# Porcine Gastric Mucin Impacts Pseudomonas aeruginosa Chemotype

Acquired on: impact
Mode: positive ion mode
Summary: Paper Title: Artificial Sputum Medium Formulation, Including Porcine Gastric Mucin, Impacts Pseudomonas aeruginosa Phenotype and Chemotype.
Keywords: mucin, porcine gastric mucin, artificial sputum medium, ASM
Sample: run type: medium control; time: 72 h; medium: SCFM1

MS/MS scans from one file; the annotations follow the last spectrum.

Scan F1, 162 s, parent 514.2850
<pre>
70.064 Th, 14 (C4H8N+)
72.081 Th, 5 (C4H10N+)
159.076 Th, 8 (C6H11N2O3+)
183.152 Th, 4
187.072 Th, 13 (C10H9N3O+•)
229.154 Th, 100 (C11H21N2O3+)
230.157 Th, 11
286.145 Th, 3
</pre>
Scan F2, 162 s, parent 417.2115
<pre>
71.066 Th, 5
84.079 Th, 4
102.088 Th, 3
116.070 Th, 20 (C5H10NO2+)
120.080 Th, 19 (C8H10N+)
127.085 Th, 100 (C6H11N2O+)
128.089 Th, 13
147.033 Th, 3
155.082 Th, 98 (C7H11N2O2+)
159.066 Th, 4 (C8H7N4+)
202.107 Th, 6 (C9H16NO4+)
217.131 Th, 5
253.090 Th, 3
263.138 Th, 4 (C14H19N2O3+)
274.154 Th, 7 (C15H20N3O2+)
302.148 Th, 4 (C16H20N3O3+)
339.222 Th, 3
</pre>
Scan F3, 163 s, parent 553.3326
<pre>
70.064 Th, 13
125.071 Th, 5 (C6H9N2O+)
167.080 Th, 8 (C8H11N2O2+)
184.107 Th, 13 (C8H14N3O2+)
195.075 Th, 10 (C9H11N2O3+)
212.103 Th, 39 (C9H14N3O3+)
213.104 Th, 7
229.154 Th, 100 (C11H21N2O3+)
230.158 Th, 17
267.134 Th, 9
309.146 Th, 13
325.186 Th, 27 (C15H25N4O4+)
326.167 Th, 8
343.197 Th, 12
423.231 Th, 5 (C19H31N6O5+)
440.249 Th, 18 (C20H34N5O6+)
536.304 Th, 5 (C26H42N5O7+)
553.332 Th, 35 (C26H45N6O7+ (precursor))
</pre>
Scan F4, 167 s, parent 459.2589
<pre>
70.064 Th, 25
98.060 Th, 8 (C5H8NO+)
120.079 Th, 6 (C8H10N+)
126.055 Th, 6 (C6H8NO2+)
145.049 Th, 5
167.118 Th, 6 (C9H15N2O+)
169.132 Th, 32 (C9H17N2O+)
195.112 Th, 10 (C10H15N2O2+)
197.127 Th, 25 (C10H17N2O2+)
198.132 Th, 5
213.126 Th, 5 (C15H17O+)
216.123 Th, 4 (C10H18NO4+)
246.131 Th, 8
260.146 Th, 8
263.139 Th, 100 (C14H19N2O3+)
264.141 Th, 14
360.191 Th, 72 (C19H26N3O4+)
459.259 Th, 3 (C24H35N4O5+ (precursor))
</pre>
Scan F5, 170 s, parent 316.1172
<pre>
85.064 Th, 6 (C5H9O+)
97.989 Th, 7
107.048 Th, 47 (C7H7O+)
108.052 Th, 6
110.979 Th, 5
119.047 Th, 23
123.043 Th, 32 (C7H7O2+)
136.075 Th, 100 (C8H10NO+)
147.044 Th, 18 (C9H7O2+)
158.097 Th, 6
165.055 Th, 28 (C9H9O3+)
169.048 Th, 5 (C8H9O4+)
182.081 Th, 7 (C9H12NO3+)
184.170 Th, 5
186.127 Th, 5 (C13H16N+)
199.134 Th, 8
217.124 Th, 5
236.043 Th, 5
</pre>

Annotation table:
F1 (514.2850): C23H40N5O8+; most likely C23H39N5O8 as [M+H]+. No structure assigned.
F2 (417.2115): C21H29N4O5+; most likely C21H28N4O5 as [M+H]+. No structure assigned. Likely class: Polypeptides.
Structure candidates for C21H28N4O5 [M+H]+, most likely first: NCC(=O)N1CCCC1C(=O)NC(Cc1ccccc1)C(=O)N1CCCC1C(=O)O (in silico) (0.18) | something else (0.82)
F3 (553.3326): C26H45N6O7+; most likely C26H44N6O7 as [M+H]+. No structure assigned.
F4 (459.2589): C24H35N4O5+; most likely C24H34N4O5 as [M+H]+. No structure assigned. Likely class: Polypeptides.
Structure candidates for C24H34N4O5 [M+H]+, most likely first: CC(C)C(N)C(=O)N1CCCC1C(=O)N1CCCC1C(=O)NC(Cc1ccccc1)C(=O)O (in silico) (0.23) | something else (0.77)
F5 (316.1172): C17H18NO5+; most likely C17H17NO5 as [M+H]+. No structure assigned. Likely class: Carboxylic acids and derivatives.
Structure candidates for C17H17NO5 [M+H]+, most likely first: O=C(Cc1ccc(O)cc1)NC(Cc1ccc(O)cc1)C(=O)O (in silico) (0.19) | COc1cc(C=O)ccc1OC(=O)C(N)Cc1ccc(O)cc1 (0.03) | something else (0.78)
